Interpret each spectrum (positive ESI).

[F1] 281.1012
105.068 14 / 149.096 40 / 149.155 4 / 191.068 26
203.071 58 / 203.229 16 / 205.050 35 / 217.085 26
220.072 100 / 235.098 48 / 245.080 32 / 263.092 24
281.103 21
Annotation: Ion formula C14H17O6+; adduct and structure open. Confidence 0.97. Eluted at 4.7 min.
Annotated peaks: 149.096: C10H13O+; 205.050: C11H9O4+ loss of C3H8O2; 217.085: C13H13O3+ loss of CH2O2 + H2O; 220.072: C12H12O4+•; 245.080: C14H13O4+ loss of 2 H2O; 281.103: C14H17O6+ precursor
Possible structures for C14H16O6 [M+H]+ (probability): 0.13 Balticol D, COc1cc(O)c2c(c1)C(O)C(O)(CC(C)=O)CC2=O; 0.13 3-(2,3-dihydroxypropyl)-6,8-dimethoxyisocoumarin, COc1cc(OC)c2c(=O)oc(CC(O)CO)cc2c1; 0.05 4-hydroxydihydronorjavanicin, COc1cc(O)c2c(c1O)C(O)C(CC(C)=O)CC2=O; 0.69 none of these

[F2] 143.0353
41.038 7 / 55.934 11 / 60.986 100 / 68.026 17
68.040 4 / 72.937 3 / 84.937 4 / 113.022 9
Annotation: Unassigned. Eluted at 4.1 min.

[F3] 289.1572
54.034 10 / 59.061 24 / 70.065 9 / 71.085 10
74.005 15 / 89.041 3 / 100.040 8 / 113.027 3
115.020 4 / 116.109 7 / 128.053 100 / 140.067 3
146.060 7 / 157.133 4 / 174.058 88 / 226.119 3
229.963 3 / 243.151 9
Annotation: C13H25N2O3S+; most likely C13H24N2O3S as [M+H]+. No structure assigned. Likely class: Carboxylic acids and derivatives. Confidence 0.93. Eluted at 5.4 min.
Annotated peaks: 54.034: C3H4N+; 59.061: C2H7N2+; 70.065: C4H8N+; 71.085: C5H11+; 74.005: C2H4NS+; 100.040: C4H6NO2+; 128.053: C6H10NS+; 146.060: C9H8NO+; 174.058: C7H12NO2S+
Possible structures for C13H24N2O3S [M+H]+ (probability): 0.12 CCCCCC(=O)NCC1NC(C(=O)O)C(C)(C)S1 (in silico); 0.88 none of these

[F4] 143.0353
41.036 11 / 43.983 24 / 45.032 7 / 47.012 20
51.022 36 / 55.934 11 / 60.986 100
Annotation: Unknown. Eluted at 5.5 min.

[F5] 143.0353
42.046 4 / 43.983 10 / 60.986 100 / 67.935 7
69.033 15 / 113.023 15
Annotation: Unknown. Eluted at 4.9 min.

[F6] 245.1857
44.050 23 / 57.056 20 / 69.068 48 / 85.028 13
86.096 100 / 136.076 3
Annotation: C12H25N2O3+; most likely C12H24N2O3 as [M+H]+. No structure assigned. Likely class: Carboxylic acids and derivatives. Confidence 0.96. Eluted at 3.4 min.
Annotated peaks: 44.050: C2H6N+; 85.028: C4H5O2+; 86.096: C5H12N+

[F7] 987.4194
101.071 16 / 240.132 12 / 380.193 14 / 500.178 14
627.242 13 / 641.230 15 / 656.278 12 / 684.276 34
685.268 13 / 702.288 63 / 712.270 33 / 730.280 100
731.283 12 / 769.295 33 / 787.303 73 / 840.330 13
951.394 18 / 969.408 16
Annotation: Not annotated. Eluted at 5.7 min.

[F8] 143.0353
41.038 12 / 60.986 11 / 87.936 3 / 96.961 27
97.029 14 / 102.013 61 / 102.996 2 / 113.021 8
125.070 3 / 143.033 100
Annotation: Unknown. Eluted at 4.4 min.

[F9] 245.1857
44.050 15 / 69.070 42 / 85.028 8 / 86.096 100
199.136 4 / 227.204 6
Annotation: C12H25N2O3+; most likely C12H24N2O3 as [M+H]+. No structure assigned. Likely class: Carboxylic acids and derivatives. Confidence 0.95. Eluted at 3.3 min.
Annotated peaks: 44.050: C2H6N+; 69.070: C5H9+; 85.028: C4H5O2+; 86.096: C5H12N+

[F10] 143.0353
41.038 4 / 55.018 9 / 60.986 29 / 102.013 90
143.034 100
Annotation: No confident match or formula. Eluted at 4.3 min.

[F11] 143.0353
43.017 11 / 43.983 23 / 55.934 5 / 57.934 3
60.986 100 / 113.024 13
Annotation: No confident match or formula. Eluted at 3.9 min.

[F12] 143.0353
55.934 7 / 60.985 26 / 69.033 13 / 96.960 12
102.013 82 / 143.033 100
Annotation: Not annotated. Eluted at 4.9 min.

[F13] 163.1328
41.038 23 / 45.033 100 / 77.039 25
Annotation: C8H19O3+; most likely C8H18O3 as [M+H]+. No structure assigned. Confidence 0.96. Eluted at 5.2 min.
Annotated peaks: 41.038: C3H5+; 45.033: C2H5O+
Possible structures for C8H18O3 [M+H]+ (probability): 0.26 Diethylene glycol diethyl ether, CCOCCOCCOCC; 0.74 none of these

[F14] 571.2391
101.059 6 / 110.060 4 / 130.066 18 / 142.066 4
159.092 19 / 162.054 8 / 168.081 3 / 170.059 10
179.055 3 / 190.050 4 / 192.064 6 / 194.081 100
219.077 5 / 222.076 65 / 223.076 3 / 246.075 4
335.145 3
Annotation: C28H35N4O9+; most likely C28H34N4O9 as [M+H]+. No structure assigned. Likely class: Carboxylic acids and derivatives. Confidence 0.93. Eluted at 4.1 min.
Annotated peaks: 101.059: C5H9O2+; 130.066: C9H8N+; 159.092: C10H11N2+; 170.059: C11H8NO+; 190.050: C10H8NO3+; 194.081: C10H12NO3+; 222.076: C11H12NO4+; 246.075: C13H12NO4+
Possible structures for C28H34N4O9 [M+H]+ (probability): 0.50 TMC-2A, COc1c(O)cc2c(c1O)CN(C(=O)C(N)Cc1c[nH]c3ccccc13)C(C(=O)NC(CC(CO)CO)C(=O)O)C2; 0.04 COc1cc2c(c(O)c1O)CC(C(=O)NC(CC(CO)CO)C(=O)O)N(C(=O)C(N)Cc1c[nH]c3ccccc13)C2 (in silico); 0.46 none of these

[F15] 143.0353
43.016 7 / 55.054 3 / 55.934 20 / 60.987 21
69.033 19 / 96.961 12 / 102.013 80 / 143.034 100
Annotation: Unassigned. Eluted at 4.5 min.

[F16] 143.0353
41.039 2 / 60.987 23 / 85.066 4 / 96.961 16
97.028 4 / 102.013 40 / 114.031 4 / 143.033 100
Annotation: Unknown. Eluted at 4.7 min.

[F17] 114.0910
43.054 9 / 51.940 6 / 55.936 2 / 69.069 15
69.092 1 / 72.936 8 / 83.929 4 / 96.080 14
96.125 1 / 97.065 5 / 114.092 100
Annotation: C6H12NO+; most likely C6H11NO as [M+H]+. No structure assigned. Confidence 0.97. Eluted at 3.3 min.
Annotated peaks: 43.054: C3H7+ loss of C3H5NO; 69.069: C5H9+ loss of CH3NO; 96.080: C6H10N+ loss of H2O; 97.065: C6H9O+ loss of NH3; 114.092: C6H12NO+ precursor
Possible structures for C6H11NO [M+H]+ (probability): 0.35 Caprolactam, OC1=NCCCCC1; 0.05 2-methylpent-2-enamide, CCC=C(C)C(N)=O; 0.60 none of these

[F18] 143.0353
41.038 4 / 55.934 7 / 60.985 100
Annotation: Not annotated. Eluted at 3.8 min.

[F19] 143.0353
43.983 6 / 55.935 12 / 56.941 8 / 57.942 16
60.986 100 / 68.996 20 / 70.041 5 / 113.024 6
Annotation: No annotation. Eluted at 4.1 min.

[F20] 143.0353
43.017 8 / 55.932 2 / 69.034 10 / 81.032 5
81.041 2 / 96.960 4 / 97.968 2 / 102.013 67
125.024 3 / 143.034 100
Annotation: No annotation. Eluted at 3.9 min.

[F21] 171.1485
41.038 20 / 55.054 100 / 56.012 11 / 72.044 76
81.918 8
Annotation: C9H19N2O+; most likely C9H18N2O as [M+H]+. No structure assigned. Confidence 0.96. Eluted at 5.7 min.
Annotated peaks: 41.038: C3H5+; 55.054: C4H7+; 72.044: C3H6NO+ loss of C6H13N
Possible structures for C9H18N2O [M+H]+ (probability): 0.17 3-Cyclohexyl-1,1-dimethylurea, CN(C)C(=O)NC1CCCCC1; 0.83 none of these

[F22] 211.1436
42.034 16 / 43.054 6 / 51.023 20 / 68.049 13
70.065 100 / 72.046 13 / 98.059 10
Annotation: C11H19N2O2+; most likely C11H18N2O2 as [M+H]+. No structure assigned. Likely class: Carboxylic acids and derivatives. Confidence 0.94. Eluted at 4.4 min.
Annotated peaks: 42.034: C2H4N+; 43.054: C3H7+; 51.023: C4H3+; 68.049: C4H6N+; 70.065: C4H8N+; 98.059: C5H8NO+
Possible structures for C11H18N2O2 [M+H]+ (probability): 0.49 Cyclo(proline-leucine), CC(C)CC1NC(=O)C2CCCN2C1=O; 0.51 none of these

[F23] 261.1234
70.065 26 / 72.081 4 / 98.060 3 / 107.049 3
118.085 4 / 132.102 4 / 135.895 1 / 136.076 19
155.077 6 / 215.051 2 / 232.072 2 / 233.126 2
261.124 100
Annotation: [M+H]+ of C14H16N2O3. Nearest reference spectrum cyclo(tyrosyl-prolyl), O=C1C(Cc2ccc(O)cc2)N=C(O)C2CCCN12; the fit is partial, so an isomer is as likely. Class: Organic acids and derivatives / Carboxylic acids and derivatives. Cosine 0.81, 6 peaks. Eluted at 3.4 min.
Annotated peaks: 70.065: C4H8N+; 98.060: C5H8NO+; 107.049: C7H7O+; 136.076: C8H10NO+; 261.124: C14H17N2O3+ precursor

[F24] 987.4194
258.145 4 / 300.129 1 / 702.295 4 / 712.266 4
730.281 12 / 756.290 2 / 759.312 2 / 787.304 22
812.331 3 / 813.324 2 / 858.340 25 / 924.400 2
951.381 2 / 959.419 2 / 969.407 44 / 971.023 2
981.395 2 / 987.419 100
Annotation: Unassigned. Eluted at 5.7 min.

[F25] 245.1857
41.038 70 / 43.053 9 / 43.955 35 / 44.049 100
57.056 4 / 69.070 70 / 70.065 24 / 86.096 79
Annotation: C12H25N2O3+; most likely C12H24N2O3 as [M+H]+. No structure assigned. Likely class: Carboxylic acids and derivatives. Confidence 0.98. Eluted at 3.3 min.
Annotated peaks: 41.038: C3H5+; 44.049: C2H6N+; 69.070: C5H9+; 70.065: C4H8N+; 86.096: C5H12N+

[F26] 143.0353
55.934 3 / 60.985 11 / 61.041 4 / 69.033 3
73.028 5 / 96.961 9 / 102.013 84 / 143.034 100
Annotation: No confident match or formula. Eluted at 4.7 min.

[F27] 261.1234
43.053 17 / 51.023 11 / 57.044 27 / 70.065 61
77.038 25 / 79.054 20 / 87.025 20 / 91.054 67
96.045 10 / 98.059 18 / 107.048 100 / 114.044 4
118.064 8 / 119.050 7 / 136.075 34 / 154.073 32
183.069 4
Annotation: Level 3: C14H16N2O3 | [M+H]+ | cyclo(tyrosyl-prolyl) or isomer | O=C1C(Cc2ccc(O)cc2)N=C(O)C2CCCN12. Class: Organic acids and derivatives > Carboxylic acids and derivatives. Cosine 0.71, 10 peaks. Eluted at 3.4 min.
Annotated peaks: 70.065: C4H8N+; 77.038: C6H5+; 79.054: C6H7+; 91.054: C7H7+; 96.045: C5H6NO+; 98.059: C5H8NO+; 107.048: C7H7O+; 118.064: C8H8N+; 119.050: C8H7O+; 136.075: C8H10NO+; 154.073: C7H10N2O2+•

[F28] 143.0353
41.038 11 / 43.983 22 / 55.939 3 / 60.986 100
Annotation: Not annotated. Eluted at 5.1 min.

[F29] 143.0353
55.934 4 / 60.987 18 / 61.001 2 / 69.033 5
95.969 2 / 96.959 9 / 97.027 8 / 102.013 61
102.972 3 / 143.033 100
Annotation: Unassigned. Eluted at 4.5 min.

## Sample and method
Sample origin: Aspergillus section Flavi
Instrument: Agilent Quadrupole Time-of-Flight LC/MS
Time: 7 days
Material: agar culture plugs
Medium: Czapek yeast agar (CYA)
Extract: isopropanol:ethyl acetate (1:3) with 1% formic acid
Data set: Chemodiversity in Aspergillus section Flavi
